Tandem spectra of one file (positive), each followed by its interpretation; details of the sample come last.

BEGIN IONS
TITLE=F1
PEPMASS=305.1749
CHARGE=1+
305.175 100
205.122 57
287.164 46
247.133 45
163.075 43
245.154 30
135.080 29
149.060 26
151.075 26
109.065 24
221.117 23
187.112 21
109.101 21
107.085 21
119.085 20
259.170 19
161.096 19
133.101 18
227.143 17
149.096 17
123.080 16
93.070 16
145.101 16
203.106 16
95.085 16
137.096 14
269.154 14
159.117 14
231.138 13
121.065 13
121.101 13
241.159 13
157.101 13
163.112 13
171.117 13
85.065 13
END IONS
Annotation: The ion is C18H25O4+. Retention 480 s.
Fragment ions: 85.065 C5H9O+; 93.070 C7H9+; 95.085 C7H11+; 107.085 C8H11+; 109.065 C7H9O+; 109.101 C8H13+; 119.085 C9H11+; 121.065 C8H9O+; 123.080 C8H11O+; 133.101 C10H13+; 135.080 C9H11O+; 137.096 C9H13O+; 145.101 C11H13+; 149.060 C9H9O2+; 149.096 C10H13O+; 151.075 C9H11O2+; 157.101 C12H13+; 159.117 C12H15+; 161.096 C11H13O+; 163.075 C10H11O2+; 163.112 C11H15O+; 171.117 C13H15+; 187.112 C13H15O+; 203.106 C13H15O2+; 205.122 C13H17O2+; 221.117 C13H17O3+ (C5H8O lost); 227.143 C16H19O+ (C2H6O3 lost); 231.138 C15H19O2+ (C3H6O2 lost); 241.159 C17H21O+ (CH2O2 + H2O lost); 245.154 C16H21O2+ (C2H4O2 lost); 247.133 C15H19O3+ (C3H6O lost); 259.170 C17H23O2+ (CH2O2 lost); 269.154 C18H21O2+ (2 H2O lost); 287.164 C18H23O3+ (H2O lost); 305.175 C18H25O4+ (precursor)

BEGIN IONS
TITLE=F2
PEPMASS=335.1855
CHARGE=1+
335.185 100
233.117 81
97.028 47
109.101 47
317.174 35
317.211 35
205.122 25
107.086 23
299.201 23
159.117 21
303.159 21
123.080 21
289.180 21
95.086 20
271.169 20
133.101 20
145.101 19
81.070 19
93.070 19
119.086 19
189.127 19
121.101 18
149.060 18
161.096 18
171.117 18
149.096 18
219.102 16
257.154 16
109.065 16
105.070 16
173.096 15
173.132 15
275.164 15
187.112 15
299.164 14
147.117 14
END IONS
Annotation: The ion is C19H27O5+. Retention 481 s.
Fragment ions: 81.070 C6H9+; 93.070 C7H9+; 95.086 C7H11+; 97.028 C5H5O2+; 105.070 C8H9+; 107.086 C8H11+; 109.065 C7H9O+; 109.101 C8H13+; 119.086 C9H11+; 123.080 C8H11O+; 133.101 C10H13+; 145.101 C11H13+; 147.117 C11H15+; 149.060 C9H9O2+; 149.096 C10H13O+; 159.117 C12H15+; 161.096 C11H13O+; 171.117 C13H15+; 173.096 C12H13O+; 173.132 C13H17+; 187.112 C13H15O+; 189.127 C13H17O+; 205.122 C13H17O2+; 219.102 C13H15O3+; 233.117 C14H17O3+; 257.154 C17H21O2+ (C2H6O3 lost); 271.169 C18H23O2+ (CH2O2 + H2O lost); 275.164 C17H23O3+ (C2H4O2 lost); 289.180 C18H25O3+ (CH2O2 lost); 299.164 C19H23O3+ (2 H2O lost); 303.159 C18H23O4+ (CH4O lost); 317.174 C19H25O4+ (H2O lost); 335.185 C19H27O5+ (precursor)

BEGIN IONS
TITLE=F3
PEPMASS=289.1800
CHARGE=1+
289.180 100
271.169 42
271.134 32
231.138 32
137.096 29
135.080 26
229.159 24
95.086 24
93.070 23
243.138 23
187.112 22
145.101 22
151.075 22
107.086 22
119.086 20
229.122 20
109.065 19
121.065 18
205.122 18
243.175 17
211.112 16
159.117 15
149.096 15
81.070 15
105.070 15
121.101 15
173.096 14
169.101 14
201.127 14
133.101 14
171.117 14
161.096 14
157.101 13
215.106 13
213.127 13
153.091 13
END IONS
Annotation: The ion is C18H25O3+. May be an in-source fragment of F2. Retention 481 s.
Fragment ions: 81.070 C6H9+; 93.070 C7H9+; 95.086 C7H11+; 105.070 C8H9+; 107.086 C8H11+; 109.065 C7H9O+; 119.086 C9H11+; 121.065 C8H9O+; 133.101 C10H13+; 135.080 C9H11O+; 137.096 C9H13O+; 145.101 C11H13+; 149.096 C10H13O+; 151.075 C9H11O2+; 153.091 C9H13O2+; 157.101 C12H13+; 159.117 C12H15+; 161.096 C11H13O+; 169.101 C13H13+; 171.117 C13H15+; 173.096 C12H13O+; 187.112 C13H15O+; 201.127 C14H17O+ (C4H8O2 lost); 205.122 C13H17O2+ (C5H8O lost); 211.112 C15H15O+ (C3H10O2 lost); 213.127 C15H17O+ (C3H8O2 lost); 215.106 C14H15O2+ (C4H10O lost); 229.122 C15H17O2+ (C3H8O lost); 229.159 C16H21O+ (C2H4O2 lost); 231.138 C15H19O2+ (C3H6O lost); 243.138 C16H19O2+ (C2H6O lost); 243.175 C17H23O+ (CH2O2 lost); 271.169 C18H23O2+ (H2O lost); 289.180 C18H25O3+ (precursor)

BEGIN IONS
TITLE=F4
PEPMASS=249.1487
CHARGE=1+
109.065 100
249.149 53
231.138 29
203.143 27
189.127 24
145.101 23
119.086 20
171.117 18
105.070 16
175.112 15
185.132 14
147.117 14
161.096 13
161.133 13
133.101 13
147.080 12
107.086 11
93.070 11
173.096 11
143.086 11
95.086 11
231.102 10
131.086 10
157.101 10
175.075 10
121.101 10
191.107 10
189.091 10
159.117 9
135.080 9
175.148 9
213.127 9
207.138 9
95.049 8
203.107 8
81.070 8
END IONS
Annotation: Likely formula C15H20O3 ([M+H]+, ion C15H21O3+). Class: Prenol lipids. Retention 481 s.
Fragment ions: 81.070 C6H9+; 93.070 C7H9+; 95.049 C6H7O+; 95.086 C7H11+; 105.070 C8H9+; 107.086 C8H11+; 109.065 C7H9O+; 119.086 C9H11+; 131.086 C10H11+; 133.101 C10H13+; 135.080 C9H11O+; 143.086 C11H11+; 145.101 C11H13+; 147.080 C10H11O+; 147.117 C11H15+; 157.101 C12H13+ (C3H8O3 lost); 159.117 C12H15+ (C3H6O3 lost); 161.096 C11H13O+ (C4H8O2 lost); 161.133 C12H17+ (C3H4O3 lost); 171.117 C13H15+ (C2H6O3 lost); 173.096 C12H13O+ (C3H8O2 lost); 175.075 C11H11O2+ (C4H10O lost); 175.112 C12H15O+ (C3H6O2 lost); 175.148 C13H19+ (C2H2O3 lost); 185.132 C14H17+ (CH2O2 + H2O lost); 189.091 C12H13O2+ (C3H8O lost); 189.127 C13H17O+ (C2H4O2 lost); 191.107 C12H15O2+ (C3H6O lost); 203.107 C13H15O2+ (C2H6O lost); 203.143 C14H19O+ (CH2O2 lost); 207.138 C13H19O2+ (C2H2O lost); 213.127 C15H17O+ (2 H2O lost); 231.138 C15H19O2+ (H2O lost); 249.149 C15H21O3+ (precursor)

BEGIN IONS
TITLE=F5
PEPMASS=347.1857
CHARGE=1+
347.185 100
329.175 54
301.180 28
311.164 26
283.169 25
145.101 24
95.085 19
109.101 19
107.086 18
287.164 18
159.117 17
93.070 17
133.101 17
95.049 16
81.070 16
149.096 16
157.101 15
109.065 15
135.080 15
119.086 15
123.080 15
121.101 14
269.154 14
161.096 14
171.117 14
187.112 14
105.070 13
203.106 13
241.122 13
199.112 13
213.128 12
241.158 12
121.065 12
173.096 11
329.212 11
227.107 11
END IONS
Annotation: The ion is C20H27O5+. Retention 482 s.
Fragment ions: 81.070 C6H9+; 93.070 C7H9+; 95.049 C6H7O+; 95.085 C7H11+; 105.070 C8H9+; 107.086 C8H11+; 109.065 C7H9O+; 109.101 C8H13+; 119.086 C9H11+; 121.065 C8H9O+; 123.080 C8H11O+; 133.101 C10H13+; 135.080 C9H11O+; 145.101 C11H13+; 149.096 C10H13O+; 157.101 C12H13+; 159.117 C12H15+; 161.096 C11H13O+; 171.117 C13H15+; 173.096 C12H13O+; 187.112 C13H15O+; 199.112 C14H15O+; 203.106 C13H15O2+; 213.128 C15H17O+; 227.107 C15H15O2+; 241.122 C16H17O2+; 241.158 C17H21O+; 269.154 C18H21O2+ (C2H6O3 lost); 283.169 C19H23O2+ (CH2O2 + H2O lost); 287.164 C18H23O3+ (C2H4O2 lost); 301.180 C19H25O3+ (CH2O2 lost); 311.164 C20H23O3+ (2 H2O lost); 329.175 C20H25O4+ (H2O lost); 347.185 C20H27O5+ (precursor)

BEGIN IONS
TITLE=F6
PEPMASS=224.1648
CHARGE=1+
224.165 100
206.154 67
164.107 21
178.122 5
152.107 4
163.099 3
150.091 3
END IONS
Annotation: Likely formula C13H21NO2 ([M+H]+, ion C13H22NO2+). Retention 483 s.
Fragment ions: 150.091 C9H12NO+ (C4H10O lost); 152.107 C9H14NO+ (C4H8O lost); 164.107 C10H14NO+ (C3H8O lost); 178.122 C11H16NO+ (C2H6O lost); 206.154 C13H20NO+ (H2O lost); 224.165 C13H22NO2+ (precursor)

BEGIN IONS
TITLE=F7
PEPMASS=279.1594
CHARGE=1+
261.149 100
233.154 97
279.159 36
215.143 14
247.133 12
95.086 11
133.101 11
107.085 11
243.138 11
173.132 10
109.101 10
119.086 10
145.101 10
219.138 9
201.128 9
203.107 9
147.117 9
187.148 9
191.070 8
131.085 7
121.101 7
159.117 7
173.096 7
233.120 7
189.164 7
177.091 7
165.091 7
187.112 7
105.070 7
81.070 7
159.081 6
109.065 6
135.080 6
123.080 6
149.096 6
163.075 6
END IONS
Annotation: Likely formula C16H22O4 ([M+H]+, ion C16H23O4+). Retention 483 s.
Fragment ions: 81.070 C6H9+; 95.086 C7H11+; 105.070 C8H9+; 107.085 C8H11+; 109.065 C7H9O+; 109.101 C8H13+; 119.086 C9H11+; 123.080 C8H11O+; 131.085 C10H11+; 133.101 C10H13+; 135.080 C9H11O+; 145.101 C11H13+; 147.117 C11H15+; 149.096 C10H13O+; 159.081 C11H11O+; 159.117 C12H15+; 163.075 C10H11O2+; 165.091 C10H13O2+; 173.096 C12H13O+; 173.132 C13H17+; 177.091 C11H13O2+; 187.112 C13H15O+ (C3H8O3 lost); 187.148 C14H19+ (C2H4O4 lost); 189.164 C14H21+ (C2H2O4 lost); 191.070 C11H11O3+ (C5H12O lost); 201.128 C14H17O+ (C2H6O3 lost); 203.107 C13H15O2+ (C3H8O2 lost); 215.143 C15H19O+ (CH2O2 + H2O lost); 219.138 C14H19O2+ (C2H4O2 lost); 233.154 C15H21O2+ (CH2O2 lost); 243.138 C16H19O2+ (2 H2O lost); 247.133 C15H19O3+ (CH4O lost); 261.149 C16H21O3+ (H2O lost); 279.159 C16H23O4+ (precursor)

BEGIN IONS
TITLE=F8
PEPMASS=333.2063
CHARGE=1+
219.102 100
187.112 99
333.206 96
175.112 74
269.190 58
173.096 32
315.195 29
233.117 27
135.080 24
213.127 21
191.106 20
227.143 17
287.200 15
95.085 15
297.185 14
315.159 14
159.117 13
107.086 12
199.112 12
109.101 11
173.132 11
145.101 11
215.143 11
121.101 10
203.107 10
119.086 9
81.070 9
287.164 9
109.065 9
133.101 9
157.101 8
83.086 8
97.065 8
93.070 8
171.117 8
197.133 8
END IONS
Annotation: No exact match. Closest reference: 12,15-dihydroxy-7-methyl-8-oxabicyclo[11.3.0]hexadeca-2,10-dien-9-one, CC1CCCC=CC2CC(O)CC2C(O)C=CC(=O)O1 ([M+H-H2O]+ 263.1642), shifted by +70.0419 (+C4H6O). 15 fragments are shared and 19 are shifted. That gives C20H29O4+. The link is tentative. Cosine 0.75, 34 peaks. Retention 483 s.
Fragment ions: 81.070 C6H9+; 83.086 C6H11+; 93.070 C7H9+; 95.085 C7H11+; 107.086 C8H11+; 109.101 C8H13+; 119.086 C9H11+; 133.101 C10H13+; 135.080 C9H11O+; 145.101 C11H13+; 157.101 C12H13+; 159.117 C12H15+; 171.117 C13H15+; 173.096 C12H13O+; 173.132 C13H17+; 175.112 C12H15O+; 187.112 C13H15O+; 191.106 C12H15O2+; 199.112 C14H15O+; 203.107 C13H15O2+; 213.127 C15H17O+; 215.143 C15H19O+; 219.102 C13H15O3+; 227.143 C16H19O+; 233.117 C14H17O3+; 269.190 C19H25O+ (CH2O2 + H2O lost); 287.200 C19H27O2+ (CH2O2 lost); 297.185 C20H25O2+ (2 H2O lost); 315.195 C20H27O3+ (H2O lost); 333.206 C20H29O4+ (precursor)

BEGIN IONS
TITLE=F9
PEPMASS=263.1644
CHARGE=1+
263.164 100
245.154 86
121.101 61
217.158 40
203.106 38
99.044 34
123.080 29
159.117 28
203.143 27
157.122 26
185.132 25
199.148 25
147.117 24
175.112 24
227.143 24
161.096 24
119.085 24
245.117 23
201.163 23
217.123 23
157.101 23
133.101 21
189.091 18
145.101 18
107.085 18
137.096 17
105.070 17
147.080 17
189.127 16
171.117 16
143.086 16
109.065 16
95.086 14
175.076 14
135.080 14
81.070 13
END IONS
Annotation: Level 3: related to the [M+H]+ ion of Damsin, C=C1C(=O)OC2C1CCC(C)C1CCC(=O)C12C, with +CH2 (+14.0157 Da). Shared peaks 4, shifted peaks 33. That gives C16H22O3 ([M+H]+). The formula is firmer than the structure. Retention 485 s.
Fragment ions: 81.070 C6H9+; 95.086 C7H11+; 105.070 C8H9+; 107.085 C8H11+; 109.065 C7H9O+; 119.085 C9H11+; 123.080 C8H11O+; 133.101 C10H13+; 135.080 C9H11O+; 137.096 C9H13O+; 143.086 C11H11+; 145.101 C11H13+; 147.080 C10H11O+; 147.117 C11H15+; 157.101 C12H13+; 159.117 C12H15+; 161.096 C11H13O+; 171.117 C13H15+ (C3H8O3 lost); 175.076 C11H11O2+ (C5H12O lost); 175.112 C12H15O+ (C4H8O2 lost); 185.132 C14H17+ (C2H6O3 lost); 189.091 C12H13O2+ (C4H10O lost); 189.127 C13H17O+ (C3H6O2 lost); 199.148 C15H19+ (CH2O2 + H2O lost); 201.163 C15H21+ (CH2O3 lost); 203.106 C13H15O2+ (C3H8O lost); 203.143 C14H19O+ (C2H4O2 lost); 217.158 C15H21O+ (CH2O2 lost); 227.143 C16H19O+ (2 H2O lost); 245.154 C16H21O2+ (H2O lost); 263.164 C16H23O3+ (precursor)

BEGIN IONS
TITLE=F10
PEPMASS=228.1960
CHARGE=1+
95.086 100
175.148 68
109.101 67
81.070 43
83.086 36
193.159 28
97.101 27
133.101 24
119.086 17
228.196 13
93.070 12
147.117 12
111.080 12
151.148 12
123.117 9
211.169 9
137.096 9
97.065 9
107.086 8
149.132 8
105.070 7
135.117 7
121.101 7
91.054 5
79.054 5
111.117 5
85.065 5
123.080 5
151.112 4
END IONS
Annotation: The ion is C13H26NO2+. Retention 485 s.
Fragment ions: 79.054 C6H7+; 81.070 C6H9+; 83.086 C6H11+; 85.065 C5H9O+; 91.054 C7H7+; 93.070 C7H9+; 95.086 C7H11+; 97.065 C6H9O+; 97.101 C7H13+; 105.070 C8H9+; 107.086 C8H11+; 109.101 C8H13+; 111.080 C7H11O+; 111.117 C8H15+; 119.086 C9H11+; 123.080 C8H11O+; 123.117 C9H15+; 133.101 C10H13+ (C3H13NO2 lost); 135.117 C10H15+ (C3H11NO2 lost); 147.117 C11H15+ (C2H11NO2 lost); 149.132 C11H17+ (C2H9NO2 lost); 151.112 C10H15O+ (C3H11NO lost); 151.148 C11H19+ (C2H7NO2 lost); 175.148 C13H19+ (2 H2O + NH3 lost); 193.159 C13H21O+ (H2O + NH3 lost); 211.169 C13H23O2+ (NH3 lost); 228.196 C13H26NO2+ (precursor)

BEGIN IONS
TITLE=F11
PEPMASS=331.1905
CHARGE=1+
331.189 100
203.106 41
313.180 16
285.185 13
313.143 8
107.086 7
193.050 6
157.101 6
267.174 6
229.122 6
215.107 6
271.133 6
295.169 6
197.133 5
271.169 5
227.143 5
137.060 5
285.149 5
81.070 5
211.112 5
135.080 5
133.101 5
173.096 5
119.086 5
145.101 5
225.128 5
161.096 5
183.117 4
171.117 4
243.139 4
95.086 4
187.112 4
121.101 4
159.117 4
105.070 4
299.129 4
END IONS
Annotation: The ion is C20H27O4+. Retention 485 s.
Fragment ions: 81.070 C6H9+; 95.086 C7H11+; 105.070 C8H9+; 107.086 C8H11+; 119.086 C9H11+; 133.101 C10H13+; 135.080 C9H11O+; 137.060 C8H9O2+; 145.101 C11H13+; 157.101 C12H13+; 159.117 C12H15+; 161.096 C11H13O+; 171.117 C13H15+; 173.096 C12H13O+; 183.117 C14H15+; 187.112 C13H15O+; 193.050 C10H9O4+; 197.133 C15H17+; 203.106 C13H15O2+; 211.112 C15H15O+; 215.107 C14H15O2+; 225.128 C16H17O+; 227.143 C16H19O+; 229.122 C15H17O2+; 243.139 C16H19O2+ (C4H8O2 lost); 267.174 C19H23O+ (CH2O2 + H2O lost); 271.133 C17H19O3+ (C3H8O lost); 271.169 C18H23O2+ (C2H4O2 lost); 285.149 C18H21O3+ (C2H6O lost); 285.185 C19H25O2+ (CH2O2 lost); 295.169 C20H23O2+ (2 H2O lost); 313.180 C20H25O3+ (H2O lost); 331.189 C20H27O4+ (precursor)

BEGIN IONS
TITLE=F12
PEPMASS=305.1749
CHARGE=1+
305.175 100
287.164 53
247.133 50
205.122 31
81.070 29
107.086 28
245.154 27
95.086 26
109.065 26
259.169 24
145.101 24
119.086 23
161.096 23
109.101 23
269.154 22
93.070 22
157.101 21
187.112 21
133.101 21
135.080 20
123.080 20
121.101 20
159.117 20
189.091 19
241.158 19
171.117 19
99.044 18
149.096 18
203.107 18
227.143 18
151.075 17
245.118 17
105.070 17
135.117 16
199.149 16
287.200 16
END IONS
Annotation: The ion is C18H25O4+. Retention 486 s.
Fragment ions: 81.070 C6H9+; 93.070 C7H9+; 95.086 C7H11+; 99.044 C5H7O2+; 105.070 C8H9+; 107.086 C8H11+; 109.065 C7H9O+; 109.101 C8H13+; 119.086 C9H11+; 123.080 C8H11O+; 133.101 C10H13+; 135.080 C9H11O+; 135.117 C10H15+; 145.101 C11H13+; 149.096 C10H13O+; 151.075 C9H11O2+; 157.101 C12H13+; 159.117 C12H15+; 161.096 C11H13O+; 171.117 C13H15+; 187.112 C13H15O+; 189.091 C12H13O2+; 199.149 C15H19+; 203.107 C13H15O2+; 205.122 C13H17O2+; 227.143 C16H19O+ (C2H6O3 lost); 241.158 C17H21O+ (CH2O2 + H2O lost); 245.118 C15H17O3+ (C3H8O lost); 245.154 C16H21O2+ (C2H4O2 lost); 247.133 C15H19O3+ (C3H6O lost); 259.169 C17H23O2+ (CH2O2 lost); 269.154 C18H21O2+ (2 H2O lost); 287.164 C18H23O3+ (H2O lost); 305.175 C18H25O4+ (precursor)

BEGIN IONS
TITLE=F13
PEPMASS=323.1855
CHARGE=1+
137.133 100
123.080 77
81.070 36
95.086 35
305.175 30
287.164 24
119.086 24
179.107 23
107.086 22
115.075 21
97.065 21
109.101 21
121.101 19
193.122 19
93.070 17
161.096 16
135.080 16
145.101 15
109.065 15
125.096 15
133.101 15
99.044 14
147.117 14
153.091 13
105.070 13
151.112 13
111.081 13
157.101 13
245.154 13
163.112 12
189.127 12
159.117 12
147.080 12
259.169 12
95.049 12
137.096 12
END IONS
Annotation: The ion is C18H27O5+. Retention 486 s.
Fragment ions: 81.070 C6H9+; 93.070 C7H9+; 95.049 C6H7O+; 95.086 C7H11+; 97.065 C6H9O+; 99.044 C5H7O2+; 105.070 C8H9+; 107.086 C8H11+; 109.065 C7H9O+; 109.101 C8H13+; 111.081 C7H11O+; 115.075 C6H11O2+; 119.086 C9H11+; 123.080 C8H11O+; 125.096 C8H13O+; 133.101 C10H13+; 135.080 C9H11O+; 137.096 C9H13O+; 137.133 C10H17+; 145.101 C11H13+; 147.080 C10H11O+; 147.117 C11H15+; 151.112 C10H15O+; 153.091 C9H13O2+; 157.101 C12H13+; 159.117 C12H15+; 161.096 C11H13O+; 163.112 C11H15O+; 179.107 C11H15O2+; 189.127 C13H17O+; 193.122 C12H17O2+; 245.154 C16H21O2+ (C2H6O3 lost); 259.169 C17H23O2+ (CH2O2 + H2O lost); 287.164 C18H23O3+ (2 H2O lost); 305.175 C18H25O4+ (H2O lost)

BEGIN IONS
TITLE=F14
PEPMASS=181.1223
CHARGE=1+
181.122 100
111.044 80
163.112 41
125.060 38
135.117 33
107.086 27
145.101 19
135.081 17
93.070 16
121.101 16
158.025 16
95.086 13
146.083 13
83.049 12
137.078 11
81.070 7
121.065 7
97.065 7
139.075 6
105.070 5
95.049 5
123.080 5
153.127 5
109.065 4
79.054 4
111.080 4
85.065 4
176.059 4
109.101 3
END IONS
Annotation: Likely formula C11H16O2 ([M+H]+, ion C11H17O2+). Retention 488 s.
Fragment ions: 79.054 C6H7+; 81.070 C6H9+; 83.049 C5H7O+ (C6H10O lost); 85.065 C5H9O+ (C6H8O lost); 93.070 C7H9+ (C4H8O2 lost); 95.049 C6H7O+ (C5H10O lost); 95.086 C7H11+ (C4H6O2 lost); 97.065 C6H9O+ (C5H8O lost); 105.070 C8H9+ (C3H8O2 lost); 107.086 C8H11+ (C3H6O2 lost); 109.065 C7H9O+ (C4H8O lost); 109.101 C8H13+ (C3H4O2 lost); 111.044 C6H7O2+ (C5H10 lost); 111.080 C7H11O+ (C4H6O lost); 121.065 C8H9O+ (C3H8O lost); 123.080 C8H11O+ (C3H6O lost); 125.060 C7H9O2+ (C4H8 lost); 135.081 C9H11O+ (C2H6O lost); 135.117 C10H15+ (CH2O2 lost); 139.075 C8H11O2+ (C3H6 lost); 145.101 C11H13+ (2 H2O lost); 153.127 C10H17O+ (CO lost); 163.112 C11H15O+ (H2O lost); 181.122 C11H17O2+ (precursor)

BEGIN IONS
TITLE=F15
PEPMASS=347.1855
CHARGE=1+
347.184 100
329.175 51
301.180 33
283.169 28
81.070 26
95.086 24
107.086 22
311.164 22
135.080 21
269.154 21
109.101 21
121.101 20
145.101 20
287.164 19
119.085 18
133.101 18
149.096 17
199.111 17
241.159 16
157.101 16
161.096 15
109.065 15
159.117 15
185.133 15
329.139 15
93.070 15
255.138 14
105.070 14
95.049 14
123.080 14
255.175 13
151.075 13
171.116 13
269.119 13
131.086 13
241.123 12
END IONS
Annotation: The ion is C20H27O5+. Retention 488 s.
Fragment ions: 81.070 C6H9+; 93.070 C7H9+; 95.049 C6H7O+; 95.086 C7H11+; 105.070 C8H9+; 107.086 C8H11+; 109.065 C7H9O+; 109.101 C8H13+; 119.085 C9H11+; 123.080 C8H11O+; 131.086 C10H11+; 133.101 C10H13+; 135.080 C9H11O+; 145.101 C11H13+; 149.096 C10H13O+; 151.075 C9H11O2+; 157.101 C12H13+; 159.117 C12H15+; 161.096 C11H13O+; 171.116 C13H15+; 185.133 C14H17+; 199.111 C14H15O+; 241.123 C16H17O2+; 241.159 C17H21O+; 255.138 C17H19O2+ (C3H8O3 lost); 255.175 C18H23O+ (C2H4O4 lost); 269.154 C18H21O2+ (C2H6O3 lost); 283.169 C19H23O2+ (CH2O2 + H2O lost); 287.164 C18H23O3+ (C2H4O2 lost); 301.180 C19H25O3+ (CH2O2 lost); 311.164 C20H23O3+ (2 H2O lost); 329.175 C20H25O4+ (H2O lost); 347.184 C20H27O5+ (precursor)

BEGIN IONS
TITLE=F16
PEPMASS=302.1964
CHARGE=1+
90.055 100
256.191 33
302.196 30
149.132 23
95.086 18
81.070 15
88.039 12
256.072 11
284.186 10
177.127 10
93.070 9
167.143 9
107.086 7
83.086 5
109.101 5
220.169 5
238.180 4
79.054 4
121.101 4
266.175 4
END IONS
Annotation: Likely formula C15H27NO5 ([M+H]+, ion C15H28NO5+). Retention 490 s.
Fragment ions: 79.054 C6H7+; 81.070 C6H9+; 83.086 C6H11+; 88.039 C3H6NO2+; 90.055 C3H8NO2+; 93.070 C7H9+; 95.086 C7H11+; 107.086 C8H11+; 109.101 C8H13+; 149.132 C11H17+; 167.143 C11H19O+; 177.127 C12H17O+; 220.169 C14H22NO+ (CH6O4 lost); 238.180 C14H24NO2+ (CH2O2 + H2O lost); 256.191 C14H26NO3+ (CH2O2 lost); 266.175 C15H24NO3+ (2 H2O lost); 284.186 C15H26NO4+ (H2O lost); 302.196 C15H28NO5+ (precursor)

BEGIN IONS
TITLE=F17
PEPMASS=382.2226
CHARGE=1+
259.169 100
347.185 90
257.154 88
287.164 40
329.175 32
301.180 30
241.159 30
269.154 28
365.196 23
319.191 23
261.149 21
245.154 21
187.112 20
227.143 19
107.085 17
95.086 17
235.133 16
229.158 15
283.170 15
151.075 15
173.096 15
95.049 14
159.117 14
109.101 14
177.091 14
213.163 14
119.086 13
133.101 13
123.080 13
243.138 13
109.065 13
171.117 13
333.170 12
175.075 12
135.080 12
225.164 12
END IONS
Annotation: Likely formula C20H28O6 ([M+NH4]+, ion C20H32NO6+). Retention 491 s.
Fragment ions: 95.049 C6H7O+; 95.086 C7H11+; 107.085 C8H11+; 109.065 C7H9O+; 109.101 C8H13+; 119.086 C9H11+; 123.080 C8H11O+; 133.101 C10H13+; 135.080 C9H11O+; 151.075 C9H11O2+; 159.117 C12H15+; 171.117 C13H15+; 173.096 C12H13O+; 175.075 C11H11O2+; 177.091 C11H13O2+; 187.112 C13H15O+; 213.163 C16H21+; 225.164 C17H21+; 229.158 C16H21O+; 235.133 C14H19O3+; 241.159 C17H21O+; 245.154 C16H21O2+; 257.154 C17H21O2+; 259.169 C17H23O2+; 261.149 C16H21O3+; 269.154 C18H21O2+; 283.170 C19H23O2+ (CH9NO4 lost); 287.164 C18H23O3+ (C2H9NO3 lost); 301.180 C19H25O3+ (CH7NO3 lost); 319.191 C19H27O4+ (CH5NO2 lost); 329.175 C20H25O4+ (2 H2O + NH3 lost); 333.170 C19H25O5+ (CH7NO lost); 347.185 C20H27O5+ (H2O + NH3 lost); 365.196 C20H29O6+ (NH3 lost)

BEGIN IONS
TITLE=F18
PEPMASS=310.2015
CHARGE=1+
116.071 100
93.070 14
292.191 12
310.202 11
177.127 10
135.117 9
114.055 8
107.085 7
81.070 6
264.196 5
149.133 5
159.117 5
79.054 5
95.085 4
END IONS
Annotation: The ion is C17H28NO4+. Retention 493 s.
Fragment ions: 79.054 C6H7+; 81.070 C6H9+; 93.070 C7H9+; 95.085 C7H11+; 107.085 C8H11+; 114.055 C5H8NO2+; 116.071 C5H10NO2+; 135.117 C10H15+; 149.133 C11H17+; 159.117 C12H15+; 177.127 C12H17O+; 264.196 C16H26NO2+ (CH2O2 lost); 292.191 C17H26NO3+ (H2O lost); 310.202 C17H28NO4+ (precursor)

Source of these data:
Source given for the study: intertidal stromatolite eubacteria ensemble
Acquired on: Q Exactive
Study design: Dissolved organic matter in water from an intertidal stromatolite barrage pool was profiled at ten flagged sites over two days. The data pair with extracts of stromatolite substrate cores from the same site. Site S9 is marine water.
Site: S2
Extract: methanol (100%)
Setting: stromatolite barrage pool
Material: pool water (dissolved organic matter)
Method: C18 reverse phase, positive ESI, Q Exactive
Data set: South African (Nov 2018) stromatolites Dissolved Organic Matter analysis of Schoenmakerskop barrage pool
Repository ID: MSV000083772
